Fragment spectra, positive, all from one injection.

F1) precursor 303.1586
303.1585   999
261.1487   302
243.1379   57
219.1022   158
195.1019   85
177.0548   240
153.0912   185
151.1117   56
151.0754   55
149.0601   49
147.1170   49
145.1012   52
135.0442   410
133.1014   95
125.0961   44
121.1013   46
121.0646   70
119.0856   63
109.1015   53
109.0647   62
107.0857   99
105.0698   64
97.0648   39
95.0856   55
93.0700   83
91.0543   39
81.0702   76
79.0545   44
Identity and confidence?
Best ion formula, uncertain: C18H23O4+. Observed at 530 s.
Peak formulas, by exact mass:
  79.0545 C6H7+
  81.0702 C6H9+
  91.0543 C7H7+
  93.0700 C7H9+
  95.0856 C7H11+
  97.0648 C6H9O+
  105.0698 C8H9+ loss of C10H14O4
  107.0857 C8H11+ loss of C10H12O4
  109.0647 C7H9O+ loss of C11H14O3
  109.1015 C8H13+ loss of C10H10O4
  119.0856 C9H11+ loss of C9H12O4
  121.0646 C8H9O+ loss of C10H14O3
  121.1013 C9H13+ loss of C9H10O4
  125.0961 C8H13O+ loss of C10H10O3
  133.1014 C10H13+ loss of C8H10O4
  135.0442 C8H7O2+ loss of C10H16O2
  145.1012 C11H13+ loss of C7H10O4
  147.1170 C11H15+ loss of C7H8O4
  149.0601 C9H9O2+ loss of C9H14O2
  151.0754 C9H11O2+ loss of C9H12O2
  151.1117 C10H15O+ loss of C8H8O3
  153.0912 C9H13O2+ loss of C9H10O2
  177.0548 C10H9O3+ loss of C8H14O
  195.1019 C11H15O3+ loss of C7H8O
  219.1022 C13H15O3+ loss of C5H8O
  243.1379 C16H19O2+ loss of C2H4O2
  261.1487 C16H21O3+ loss of C2H2O
  303.1585 C18H23O4+ (precursor)

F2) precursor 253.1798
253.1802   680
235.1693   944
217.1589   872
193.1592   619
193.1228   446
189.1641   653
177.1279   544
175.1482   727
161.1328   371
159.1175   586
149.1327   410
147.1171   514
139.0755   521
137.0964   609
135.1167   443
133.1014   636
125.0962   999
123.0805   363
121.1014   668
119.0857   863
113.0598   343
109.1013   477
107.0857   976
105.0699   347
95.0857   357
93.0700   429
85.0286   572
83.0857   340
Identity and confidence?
The ion is C15H25O3+. Observed at 531 s.
Peak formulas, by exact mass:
  83.0857 C6H11+ loss of C9H14O3
  85.0286 C4H5O2+ loss of C11H20O
  93.0700 C7H9+ loss of C8H16O3
  95.0857 C7H11+ loss of C8H14O3
  105.0699 C8H9+ loss of C7H16O3
  107.0857 C8H11+ loss of C7H14O3
  109.1013 C8H13+ loss of C7H12O3
  113.0598 C6H9O2+ loss of C9H16O
  119.0857 C9H11+ loss of C6H14O3
  121.1014 C9H13+ loss of C6H12O3
  123.0805 C8H11O+ loss of C7H14O2
  125.0962 C8H13O+ loss of C7H12O2
  133.1014 C10H13+ loss of C5H12O3
  135.1167 C10H15+ loss of C5H10O3
  137.0964 C9H13O+ loss of C6H12O2
  139.0755 C8H11O2+ loss of C7H14O
  147.1171 C11H15+ loss of C4H10O3
  149.1327 C11H17+ loss of C4H8O3
  159.1175 C12H15+ loss of C3H10O3
  161.1328 C12H17+ loss of C3H8O3
  175.1482 C13H19+ loss of C2H6O3
  177.1279 C12H17O+ loss of C3H8O2
  189.1641 C14H21+ loss of CH2O2 + H2O
  193.1228 C12H17O2+ loss of C3H8O
  193.1592 C13H21O+ loss of C2H4O2
  217.1589 C15H21O+ loss of 2 H2O
  235.1693 C15H23O2+ loss of H2O
  253.1802 C15H25O3+ (precursor)

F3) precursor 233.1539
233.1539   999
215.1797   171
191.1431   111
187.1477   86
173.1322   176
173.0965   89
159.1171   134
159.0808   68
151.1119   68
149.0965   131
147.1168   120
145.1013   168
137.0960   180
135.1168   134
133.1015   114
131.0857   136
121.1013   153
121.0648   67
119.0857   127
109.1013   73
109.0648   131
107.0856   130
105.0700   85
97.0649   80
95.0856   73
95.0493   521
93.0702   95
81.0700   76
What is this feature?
The ion is C15H21O2+. Observed at 532 s.
Peak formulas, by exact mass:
  81.0700 C6H9+ loss of C9H12O2
  93.0702 C7H9+ loss of C8H12O2
  95.0493 C6H7O+ loss of C9H14O
  95.0856 C7H11+ loss of C8H10O2
  97.0649 C6H9O+ loss of C9H12O
  105.0700 C8H9+ loss of C7H12O2
  107.0856 C8H11+ loss of C7H10O2
  109.0648 C7H9O+ loss of C8H12O
  109.1013 C8H13+ loss of C7H8O2
  119.0857 C9H11+ loss of C6H10O2
  121.0648 C8H9O+ loss of C7H12O
  121.1013 C9H13+ loss of C6H8O2
  131.0857 C10H11+ loss of C5H10O2
  133.1015 C10H13+ loss of C5H8O2
  135.1168 C10H15+ loss of C5H6O2
  137.0960 C9H13O+ loss of C6H8O
  145.1013 C11H13+ loss of C4H8O2
  147.1168 C11H15+ loss of C4H6O2
  149.0965 C10H13O+ loss of C5H8O
  151.1119 C10H15O+ loss of C5H6O
  159.0808 C11H11O+ loss of C4H10O
  159.1171 C12H15+ loss of C3H6O2
  173.0965 C12H13O+ loss of C3H8O
  173.1322 C13H17+ loss of C2H4O2
  187.1477 C14H19+ loss of CH2O2
  191.1431 C13H19O+ loss of C2H2O
  233.1539 C15H21O2+ (precursor)

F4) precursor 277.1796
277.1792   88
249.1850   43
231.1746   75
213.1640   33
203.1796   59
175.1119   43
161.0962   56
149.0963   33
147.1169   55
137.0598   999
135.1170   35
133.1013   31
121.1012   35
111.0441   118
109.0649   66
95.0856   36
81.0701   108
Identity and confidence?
The ion is C17H25O3+. Observed at 532 s.
Peak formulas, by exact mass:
  81.0701 C6H9+ loss of C11H16O3
  109.0649 C7H9O+ loss of C10H16O2
  111.0441 C6H7O2+ loss of C11H18O
  137.0598 C8H9O2+ loss of C9H16O
  147.1169 C11H15+ loss of C6H10O3
  161.0962 C11H13O+ loss of C6H12O2
  175.1119 C12H15O+ loss of C5H10O2
  203.1796 C15H23+ loss of C2H2O3
  231.1746 C16H23O+ loss of CH2O2
  249.1850 C16H25O2+ loss of CO
  277.1792 C17H25O3+ (precursor)

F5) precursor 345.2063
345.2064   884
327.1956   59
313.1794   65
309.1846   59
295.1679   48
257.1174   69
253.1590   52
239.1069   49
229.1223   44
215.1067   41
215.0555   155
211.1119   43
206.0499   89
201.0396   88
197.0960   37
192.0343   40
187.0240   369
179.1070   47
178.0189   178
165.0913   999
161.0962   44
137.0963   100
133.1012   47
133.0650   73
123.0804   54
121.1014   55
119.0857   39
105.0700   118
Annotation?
The ion is C21H29O4+. Observed at 535 s.
Peak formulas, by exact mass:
  105.0700 C8H9+
  121.1014 C9H13+
  123.0804 C8H11O+
  133.0650 C9H9O+
  133.1012 C10H13+
  137.0963 C9H13O+
  161.0962 C11H13O+ loss of C10H16O3
  165.0913 C10H13O2+ loss of C11H16O2
  179.1070 C11H15O2+ loss of C10H14O2
  211.1119 C15H15O+ loss of C6H14O3
  215.1067 C14H15O2+ loss of C7H14O2
  229.1223 C15H17O2+ loss of C6H12O2
  253.1590 C18H21O+ loss of C3H8O3
  257.1174 C16H17O3+ loss of C5H12O
  309.1846 C21H25O2+ loss of 2 H2O
  313.1794 C20H25O3+ loss of CH4O
  327.1956 C21H27O3+ loss of H2O
  345.2064 C21H29O4+ (precursor)

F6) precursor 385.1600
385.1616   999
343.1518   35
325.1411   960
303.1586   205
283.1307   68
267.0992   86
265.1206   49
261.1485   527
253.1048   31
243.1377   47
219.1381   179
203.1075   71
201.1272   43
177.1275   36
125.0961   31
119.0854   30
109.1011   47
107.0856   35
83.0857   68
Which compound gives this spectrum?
Not annotated. Observed at 536 s.

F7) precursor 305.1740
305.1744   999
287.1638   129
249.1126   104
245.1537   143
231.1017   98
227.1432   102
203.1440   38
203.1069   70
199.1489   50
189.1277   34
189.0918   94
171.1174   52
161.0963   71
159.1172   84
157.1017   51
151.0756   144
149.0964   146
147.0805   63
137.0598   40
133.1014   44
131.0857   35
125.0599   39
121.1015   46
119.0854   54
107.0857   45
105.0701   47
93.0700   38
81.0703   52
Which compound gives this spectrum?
The ion is C18H25O4+. Observed at 537 s.
Peak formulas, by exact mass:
  81.0703 C6H9+
  93.0700 C7H9+
  105.0701 C8H9+
  107.0857 C8H11+ loss of C10H14O4
  119.0854 C9H11+ loss of C9H14O4
  121.1015 C9H13+ loss of C9H12O4
  125.0599 C7H9O2+ loss of C11H16O2
  131.0857 C10H11+ loss of C8H14O4
  133.1014 C10H13+ loss of C8H12O4
  137.0598 C8H9O2+ loss of C10H16O2
  147.0805 C10H11O+ loss of C8H14O3
  149.0964 C10H13O+ loss of C8H12O3
  151.0756 C9H11O2+ loss of C9H14O2
  157.1017 C12H13+ loss of C6H12O4
  159.1172 C12H15+ loss of C6H10O4
  161.0963 C11H13O+ loss of C7H12O3
  171.1174 C13H15+ loss of C5H10O4
  189.0918 C12H13O2+ loss of C6H12O2
  189.1277 C13H17O+ loss of C5H8O3
  199.1489 C15H19+ loss of C3H6O4
  203.1069 C13H15O2+ loss of C5H10O2
  203.1440 C14H19O+ loss of C4H6O3
  227.1432 C16H19O+ loss of C2H6O3
  231.1017 C14H15O3+ loss of C4H10O
  245.1537 C16H21O2+ loss of C2H4O2
  249.1126 C14H17O4+ loss of C4H8
  287.1638 C18H23O3+ loss of H2O
  305.1744 C18H25O4+ (precursor)

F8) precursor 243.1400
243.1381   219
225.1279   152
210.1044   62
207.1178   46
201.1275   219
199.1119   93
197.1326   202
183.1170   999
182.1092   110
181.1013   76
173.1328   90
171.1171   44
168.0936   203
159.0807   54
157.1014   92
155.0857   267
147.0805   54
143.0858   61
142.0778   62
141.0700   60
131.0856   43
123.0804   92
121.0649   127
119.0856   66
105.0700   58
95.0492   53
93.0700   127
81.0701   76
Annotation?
The ion is C16H19O2+. Observed at 538 s.
Peak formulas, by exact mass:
  81.0701 C6H9+ loss of C10H10O2
  93.0700 C7H9+ loss of C9H10O2
  95.0492 C6H7O+ loss of C10H12O
  105.0700 C8H9+ loss of C8H10O2
  119.0856 C9H11+ loss of C7H8O2
  121.0649 C8H9O+ loss of C8H10O
  123.0804 C8H11O+ loss of C8H8O
  131.0856 C10H11+ loss of C6H8O2
  141.0700 C11H9+ loss of C5H10O2
  143.0858 C11H11+ loss of C5H8O2
  147.0805 C10H11O+ loss of C6H8O
  155.0857 C12H11+ loss of C4H8O2
  157.1014 C12H13+ loss of C4H6O2
  159.0807 C11H11O+ loss of C5H8O
  168.0936 C13H12+•
  171.1171 C13H15+ loss of C3H4O2
  173.1328 C13H17+ loss of C3H2O2
  181.1013 C14H13+ loss of C2H6O2
  182.1092 C14H14+•
  183.1170 C14H15+ loss of C2H4O2
  197.1326 C15H17+ loss of CH2O2
  199.1119 C14H15O+ loss of C2H4O
  201.1275 C14H17O+ loss of C2H2O
  207.1178 C16H15+ loss of 2 H2O
  225.1279 C16H17O+ loss of H2O
  243.1381 C16H19O2+ (precursor)

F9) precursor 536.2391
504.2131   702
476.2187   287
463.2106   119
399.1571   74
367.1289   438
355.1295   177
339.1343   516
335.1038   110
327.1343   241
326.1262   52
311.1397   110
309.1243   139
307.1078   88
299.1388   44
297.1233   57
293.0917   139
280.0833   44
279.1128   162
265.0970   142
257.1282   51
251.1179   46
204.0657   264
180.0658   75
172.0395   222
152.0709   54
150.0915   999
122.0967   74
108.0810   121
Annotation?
Likely formula C29H33N3O7 ([M+H]+, ion C29H34N3O7+). Observed at 539 s.
Peak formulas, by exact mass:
  108.0810 C7H10N+
  122.0967 C8H12N+
  150.0915 C9H12NO+
  152.0709 C8H10NO2+
  172.0395 C10H6NO2+
  180.0658 C9H10NO3+
  204.0657 C11H10NO3+
  251.1179 C16H15N2O+
  257.1282 C15H17N2O2+
  265.0970 C16H13N2O2+
  279.1128 C17H15N2O2+
  293.0917 C17H13N2O3+
  297.1233 C17H17N2O3+
  299.1388 C17H19N2O3+
  307.1078 C18H15N2O3+
  309.1243 C18H17N2O3+
  311.1397 C18H19N2O3+
  327.1343 C18H19N2O4+
  335.1038 C19H15N2O4+
  339.1343 C19H19N2O4+ loss of C10H15NO3
  355.1295 C19H19N2O5+ loss of C10H15NO2
  367.1289 C20H19N2O5+ loss of C9H15NO2
  476.2187 C27H30N3O5+ loss of C2H4O2
  504.2131 C28H30N3O6+ loss of CH4O

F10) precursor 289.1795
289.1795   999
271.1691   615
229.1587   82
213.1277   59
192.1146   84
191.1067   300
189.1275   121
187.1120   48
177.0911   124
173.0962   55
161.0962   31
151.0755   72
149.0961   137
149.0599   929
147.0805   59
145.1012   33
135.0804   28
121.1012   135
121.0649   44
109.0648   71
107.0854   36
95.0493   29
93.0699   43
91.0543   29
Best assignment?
The ion is C18H25O3+. Observed at 539 s.
Peak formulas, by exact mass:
  93.0699 C7H9+ loss of C11H16O3
  109.0648 C7H9O+ loss of C11H16O2
  121.0649 C8H9O+ loss of C10H16O2
  121.1012 C9H13+ loss of C9H12O3
  147.0805 C10H11O+ loss of C8H14O2
  149.0599 C9H9O2+ loss of C9H16O
  149.0961 C10H13O+ loss of C8H12O2
  151.0755 C9H11O2+ loss of C9H14O
  173.0962 C12H13O+ loss of C6H12O2
  177.0911 C11H13O2+ loss of C7H12O
  187.1120 C13H15O+ loss of C5H10O2
  189.1275 C13H17O+ loss of C5H8O2
  191.1067 C12H15O2+ loss of C6H10O
  213.1277 C15H17O+ loss of C3H8O2
  229.1587 C16H21O+ loss of C2H4O2
  271.1691 C18H23O2+ loss of H2O
  289.1795 C18H25O3+ (precursor)

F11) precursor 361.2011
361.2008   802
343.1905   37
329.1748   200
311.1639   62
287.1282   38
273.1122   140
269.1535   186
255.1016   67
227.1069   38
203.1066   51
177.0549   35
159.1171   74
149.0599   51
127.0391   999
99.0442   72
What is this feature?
The ion is C21H29O5+. Observed at 541 s.
Peak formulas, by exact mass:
  99.0442 C5H7O2+
  127.0391 C6H7O3+
  149.0599 C9H9O2+
  159.1171 C12H15+
  203.1066 C13H15O2+ loss of C8H14O3
  269.1535 C18H21O2+ loss of C3H8O3
  273.1122 C16H17O4+ loss of C5H12O
  311.1639 C20H23O3+ loss of CH6O2
  329.1748 C20H25O4+ loss of CH4O
  361.2008 C21H29O5+ (precursor)

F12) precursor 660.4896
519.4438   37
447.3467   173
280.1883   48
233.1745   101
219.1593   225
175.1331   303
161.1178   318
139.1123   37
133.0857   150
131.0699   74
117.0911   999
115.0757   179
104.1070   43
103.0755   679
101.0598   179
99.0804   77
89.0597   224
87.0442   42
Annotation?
Likely formula C32H66O12 ([M+NH4]+, ion C32H70NO12+). Observed at 544 s.
Peak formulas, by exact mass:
  87.0442 C4H7O2+
  89.0597 C4H9O2+
  99.0804 C6H11O+
  101.0598 C5H9O2+
  103.0755 C5H11O2+
  115.0757 C6H11O2+
  117.0911 C6H13O2+
  131.0699 C6H11O3+
  133.0857 C6H13O3+
  161.1178 C8H17O3+
  175.1331 C9H19O3+
  219.1593 C11H23O4+
  233.1745 C12H25O4+
Structure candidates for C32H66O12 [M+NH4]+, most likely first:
  CC(O)COC(C)COC(C)COC(C)COC(C)COC(C)COC(C)COC(C)COC(C)COC(C)COCCO (in silico): 0.08
  CC(CO)OCC(C)OCC(C)OCC(C)OCC(C)OCC(C)OCC(C)OCC(C)OCC(C)OCC(C)OCCO (in silico): 0.06
  CCOCC(O)COC(C)COC(C)COC(C)COC(C)COC(C)COC(C)COC(C)COC(C)COC(C)CO: 0.04
  something else: 0.82

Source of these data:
Species: Pseudo-nitzschia galaxiae
Instrument: Q-Exactive
Study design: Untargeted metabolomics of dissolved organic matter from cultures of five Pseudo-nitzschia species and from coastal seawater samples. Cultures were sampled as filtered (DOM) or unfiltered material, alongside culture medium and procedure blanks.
Material: culture dissolved organic matter
Extract: unfiltered
Study: Pseudonitzschia Metabolomes
Keywords: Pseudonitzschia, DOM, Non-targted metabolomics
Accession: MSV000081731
